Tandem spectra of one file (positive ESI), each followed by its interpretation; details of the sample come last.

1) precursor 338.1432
Tall at m/z 338.1433 [precursor].
Medium at m/z 293.1215 [C11H18N4NaO4+ (loss of CH3NO)], 321.1165 [C12H18N4NaO5+ (loss of NH3)].
Short at m/z 80.9480, 82.9448, 96.9216, 123.0530 [C4H8N2NaO+], 124.0369 [C4H7NNaO2+], 151.0479 [C5H8N2NaO2+ (loss of C7H13N3O3)], 152.0319 [C5H7NNaO3+ (loss of C7H14N4O2)], 162.0503 [C4H8N3O4+ (loss of C8H13N2NaO)], 164.9310, 165.0639 [C6H10N2NaO2+ (loss of C6H11N3O3)], 168.0742 [C5H11N3NaO2+ (loss of C7H10N2O3)], 178.0582 [C6H9N3NaO2+ (loss of C6H12N2O3)], 186.9116, 192.0741 [C7H11N3NaO2+ (loss of C5H10N2O3)], 193.0584 [C7H10N2NaO3+ (loss of C5H11N3O2)], 210.0848 [C7H13N3NaO3+ (loss of C5H8N2O2)], 244.8704, 262.0794 [C10H13N3NaO4+ (loss of C2H8N2O)], 276.0948 [C11H15N3NaO4+ (loss of CH6N2O)], 277.1262 [C11H18N4NaO3+ (loss of CH3NO2)], 278.1235, 279.1058 [C10H16N4NaO4+ (loss of C2H5NO)], 294.1247, 320.1331 [C12H19N5NaO4+ (loss of H2O)], 322.1203.
What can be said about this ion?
Likely formula C12H21N5O5 ([M+Na]+, ion C12H21N5NaO5+). Class: Carboxylic acids and derivatives. Observed at 20 s.
Candidates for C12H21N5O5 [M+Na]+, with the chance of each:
N2-Acetyl-glutaminyl-glutamamide, CC(=O)NC(CCC(N)=O)C(=O)NC(CCC(N)=O)C(N)=O, p=0.54
none of these, p=0.46

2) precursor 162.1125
Tall at m/z 162.1125 [precursor].
Medium at m/z 60.0812 [C3H10N+ (loss of C4H6O3)], 103.0390 [C4H7O3+ (loss of C3H9N)].
Short at m/z 84.9598, 85.0285 [C4H5O2+ (loss of C3H11NO)], 98.0600, 102.0913 [C5H12NO+ (loss of C2H4O2)], 104.0422.
Which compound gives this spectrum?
Ion formula C7H16NO3+; adduct and structure open. Observed at 21 s.

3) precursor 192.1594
Tall at m/z 174.1489 [C9H20NO2+ (loss of H2O)], 192.1594 [precursor].
Medium at m/z 98.0964 [C6H12N+ (loss of C3H10O3)], 116.1070 [C6H14NO+ (loss of C3H8O2)], 156.1384 [C9H18NO+ (loss of 2 H2O)].
Short at m/z 55.0548, 56.0500, 58.0656, 59.0496 [C3H7O+ (loss of C6H15NO2)], 62.9822, 69.0701, 70.0654, 80.9480, 81.0700 [C6H9+ (loss of C3H13NO3)], 82.9450, 86.0601, 96.0805 [C6H10N+ (loss of C3H12O3)], 99.0995, 114.0914 [C6H12NO+ (loss of C3H10O2)], 134.1176, 138.1278 [C9H16N+ (loss of 3 H2O)], 157.1418, 174.0139, 174.9977, 175.1523.
What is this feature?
C9H21NO3, seen as [M+H]+. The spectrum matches Triisopropanolamine, CC(O)CN(CC(C)O)CC(C)O (MSI level 2). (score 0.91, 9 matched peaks). Observed at 21 s.

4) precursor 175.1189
Tall at m/z 60.0561, 70.0654 [C4H8N+ (loss of C2H7N3O2)], 116.0706 [C5H10NO2+ from *CCCC(N)C(=O)O], 175.1189 [precursor].
Medium at m/z 114.0550, 130.0974 [C5H12N3O+ (loss of CH3NO)], 158.0924 [C6H12N3O2+ (loss of NH3)].
Short at m/z 71.0494, 71.0688, 72.0810 [C4H10N+ (loss of C2H5N3O2)], 84.0808, 84.9598, 87.0441, 97.0761, 98.0965, 112.0757, 112.0869 [C5H10N3+ (loss of CH5NO2)], 113.0710 [C5H9N2O+ (loss of CH6N2O)], 114.1026 [C5H12N3+ (loss of CH3NO2)], 115.0583, 115.0865 [C5H11N2O+ (loss of CH4N2O)], 116.1068, 117.0740, 130.0865, 151.9381, 157.1084 [C6H13N4O+ (loss of H2O)], 159.0763.
Identity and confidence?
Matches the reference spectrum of Arginine. Formula C6H14N4O2, ion [M+H]+, structure N=C(N)NCCCC(N)C(=O)O. Stereochemistry is not determined. Belongs to Organic acids and derivatives / Carboxylic acids and derivatives. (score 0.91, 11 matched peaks). Observed at 21 s.

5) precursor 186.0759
Tall at m/z 84.0809 [C5H10N+ (loss of C3H2O4)], 158.0813 [C7H12NO3+ (loss of CO)], 186.0759 [precursor].
Medium at m/z 70.0655 [C4H8N+ (loss of C4H4O4)], 84.9598, 86.0965 [C5H12N+ (loss of C3O4)], 111.0552, 112.0756 [C6H10NO+ (loss of C2H2O3)], 114.0550 [C5H8NO2+ (loss of C3H4O2)], 125.0709, 126.0548 [C6H8NO2+ (loss of C2H4O2)], 140.0706 [C7H10NO2+ (loss of CH2O2)], 142.0862 [C7H12NO2+ (loss of CO2)], 155.0449.
Short at m/z 69.0701 [C5H9+ (loss of C3H3NO4)], 71.0494 [C4H7O+ (loss of C4H5NO3)], 83.0604, 84.0446 [C4H6NO+ (loss of C4H6O3)], 85.0839, 88.0216, 98.0598, 104.1068, 109.0400, 110.0475, 114.0914 [C6H12NO+ (loss of C2O3)], 115.0389 [C5H7O3+ (loss of C3H5NO)], 115.0865, 116.0708 [C5H10NO2+ (loss of C3H2O2)], 129.1025, 138.0549 [C7H8NO2+ (loss of CH4O2)], 139.1053, 144.0652 [C6H10NO3+ (loss of C2H2O)], 145.0471, 159.0842, 168.0652 [C8H10NO3+ (loss of H2O)], 172.9525.
Identity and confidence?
Ion formula C8H12NO4+; adduct and structure open. Observed at 22 s.
Candidates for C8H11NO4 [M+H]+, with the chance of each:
1-(2-oxopropanoyl)pyrrolidine-2-carboxylic acid, CC(=O)C(=O)N1CCCC1C(=O)O, p=0.36
none of these, p=0.64

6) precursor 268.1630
Tall at m/z 151.0842 [C6H12N2NaO+ (loss of C5H11NO2)], 268.1628 [precursor].
Medium at m/z 80.9480, 82.9451, 140.0680 [C5H11NNaO2+ (loss of C6H12N2O)], 169.0948 [C6H14N2NaO2+ (loss of C5H9NO)].
Short at m/z 61.9961, 84.0805, 110.0712 [C5H8N3+ (loss of C6H15NaO3)], 123.0890 [C5H12N2Na+ (loss of C6H11NO3)], 136.0618, 150.0136, 152.0870, 156.0775, 192.1128, 226.0674, 226.8988, 244.9039.
Best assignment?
Likely formula C11H23N3O3 ([M+Na]+, ion C11H23N3NaO3+). Class: Carboxylic acids and derivatives. This ion alone may not settle the call. Observed at 23 s.

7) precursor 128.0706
Tall at m/z 82.0652 [C5H8N+ (loss of CH2O2)], 128.0706 [precursor].
Medium at m/z 81.0449.
Short at m/z 55.0547 [C4H7+ (loss of C2H3NO2)], 83.0606, 83.0685, 84.0444, 84.0808 [C5H10N+ (loss of CO2)], 85.0761, 86.0601, 86.9927, 100.0243, 100.0756, 105.0032, 110.0713, 118.0347.
Best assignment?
Ion formula C6H10NO2+; adduct and structure open. Observed at 25 s.
Candidates, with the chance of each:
O=C(O)C1=NCCCC1 as [M+H]+, p=0.31
Isoguvacine, O=C(O)C1=CCNCC1 as [M+H]+, p=0.07
O=C(O)C1CCC(O)CN1 as [M+H-H2O]+, p=0.04
4-Methylene-proline, C=C1CNC(C(=O)O)C1 as [M+H]+, p=0.04
none of these, p=0.54

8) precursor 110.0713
Tall at m/z 83.0605 [C4H7N2+ (loss of HCN)], 110.0713 [precursor].
Medium at m/z 81.0448 [C4H5N2+ (loss of CH3N)], 83.0495, 93.0447 [C5H5N2+ (loss of NH3)].
Short at m/z 53.0390, 54.0343, 55.0184, 55.0547 [C4H7+ (loss of CHN3)], 56.0499 [C3H6N+ (loss of C2H2N2)], 65.0391, 67.0544, 68.0498, 69.0338, 69.0450, 79.0177, 82.0143, 82.0481, 82.0527, 82.0652, 86.9926, 87.0040, 90.0152, 92.0494, 94.0478, 97.0076, 100.0244, 105.0032.
Identity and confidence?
Ion formula C5H8N3+; adduct and structure open. Observed at 25 s.

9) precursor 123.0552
Tall at m/z 123.0552 [precursor].
Medium at m/z 80.0496 [C5H6N+ (loss of HNCO)].
Short at m/z 95.0491, 96.0443 [C5H6NO+ (loss of HCN)], 106.0288 [C6H4NO+ (loss of NH3)].
Identity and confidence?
Nicotinamide, NC(=O)c1cccnc1; C6H6N2O, [M+H]+. No standard was run. Class: Pyridines and derivatives. Observed at 27 s.
Candidates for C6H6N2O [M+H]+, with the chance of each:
Nicotinamide, NC(=O)c1cccnc1, p=0.93
none of these, p=0.07

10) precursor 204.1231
Tall at m/z 85.0285 [C4H5O2+ (loss of C5H13NO2)].
Medium at m/z 60.0812 [C3H10N+ (loss of C6H8O4)], 145.0495 [C6H9O4+ (loss of C3H9N)], 204.1230 [precursor].
Short at m/z 70.0654, 86.0318, 100.0757, 116.0706, 126.0548, 144.1020.
Best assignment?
Ion formula C9H18NO4+; adduct and structure open. Class: Carboxylic acids and derivatives. Observed at 28 s.

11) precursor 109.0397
Tall at m/z 81.0449 [C4H5N2+ (loss of CO)], 109.0397 [precursor].
Short at m/z 54.0343, 80.0497, 82.0481, 82.0652, 83.0605, 87.0041, 93.0448, 99.0553.
What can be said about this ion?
Ion formula C5H5N2O+; adduct and structure open. This ion alone may not settle the call. Observed at 28 s.

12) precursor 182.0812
Tall at m/z 136.0757 [C8H10NO+ (loss of CH2O2)].
Medium at m/z 119.0491 [C8H7O+ (loss of CH5NO2)], 123.0440 [C7H7O2+ (loss of C2H5NO)], 147.0440 [C9H7O2+ (loss of H2O + NH3)], 165.0546 [C9H9O3+ (loss of NH3)].
Short at m/z 91.0542 [C7H7+ (loss of C2H5NO3)], 95.0491 [C6H7O+ (loss of C3H5NO2)], 121.0647 [C8H9O+ (loss of CH3NO2)], 124.0474, 137.0791, 166.0580, 182.0811 [precursor].
What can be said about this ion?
Level 2: Tyrosine | C9H11NO3 | [M+H]+ | NC(Cc1ccc(O)cc1)C(=O)O. Belongs to Organic acids and derivatives > Carboxylic acids and derivatives. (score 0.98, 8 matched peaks). Observed at 28 s.

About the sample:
Source given for the study: food fermentation metagenome
Instrument: Q Exactive
Preparation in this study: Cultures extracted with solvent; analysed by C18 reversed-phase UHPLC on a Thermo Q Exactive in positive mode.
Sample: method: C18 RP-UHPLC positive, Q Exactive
Dataset: cheese cultures - Jan 2018
